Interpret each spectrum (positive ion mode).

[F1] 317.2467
109.1009 [9%] [C8H13+]
123.1166 [6%] [C9H15+]
133.1007 [7%] [C10H13+]
147.1161 [6%] [C11H15+]
243.2102 [27%] [C18H27+]
271.2047 [10%] [C19H27O+]
285.2206 [14%] [C20H29O+]
299.2061 [8%]
299.2366 [8%] [C21H31O+]
317.2468 [100%] [C21H33O2+ (precursor)]
Call: Ion formula C21H33O2+; adduct and structure open. (p = 1.00). RT 10.8 min.

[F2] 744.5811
71.0860 [17%] [C5H11+]
85.1007 [20%] [C6H13+]
87.0434 [8%] [C4H7O2+]
89.0592 [100%] [C4H9O2+]
97.1007 [8%] [C7H13+]
107.0700 [9%] [C4H11O3+]
111.1163 [7%] [C8H15+]
117.0907 [10%] [C6H13O2+]
133.0855 [77%] [C6H13O3+]
177.1116 [22%] [C8H17O4+]
Call: Likely formula C38H78O12 ([M+NH4]+, ion C38H82NO12+). Likely class: Organooxygen compounds. (p = 0.97). RT 11.1 min.
Candidates for C38H78O12 [M+NH4]+, with the chance of each: 0.44 CCCCCCCCCCCCCCCCOCCOCCOCCOCCOCCOCCOCCOCCOCCOCCOCCO; 0.56 other

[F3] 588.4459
129.0547 [14%] [C6H9O3+]
147.0651 [19%] [C6H11O4+]
165.0903 [10%] [C10H13O2+]
186.1413 [7%]
201.1128 [14%]
271.2432 [7%]
313.2355 [100%] [C18H33O4+]
323.2190 [7%]
385.1797 [16%]
424.8925 [7%]
Call: Likely formula C32H58O8 ([M+NH4]+, ion C32H62NO8+). Likely class: Fatty Acyls. Another ion of the same compound would help confirm this. (p = 0.91). RT 11.3 min.

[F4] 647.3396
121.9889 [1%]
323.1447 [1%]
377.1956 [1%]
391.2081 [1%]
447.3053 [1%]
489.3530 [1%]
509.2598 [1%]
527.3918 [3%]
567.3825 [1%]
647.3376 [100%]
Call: Unknown. RT 11.6 min.

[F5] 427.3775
71.0852 [7%] [C5H11+]
121.1008 [8%]
139.1114 [27%]
149.0957 [2%]
157.1220 [3%] [C9H17O2+]
167.1060 [2%] [C10H15O2+]
185.1167 [15%] [C10H17O3+]
203.1273 [100%] [C10H19O4+]
Call: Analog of Di(2-ethylhexyl) adipate (CCCCC(CC)COC(=O)CCCCC(=O)OCC(CC)CCCC); mass difference +56.0626, +C4H8. So [M+H]+ of C26H50O4. The scaffold is a hypothesis. RT 12.1 min.

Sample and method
Source given for the study: environmental samples
Mass spectrometer: LTQ Orbitrap Elite
Run details: latitude and longitude as deposited: 32.63 N, 117.14 W; method: LC-MS/MS positive mode, LTQ Orbitrap Elite; material: aerosol; setting: coastal air
Study: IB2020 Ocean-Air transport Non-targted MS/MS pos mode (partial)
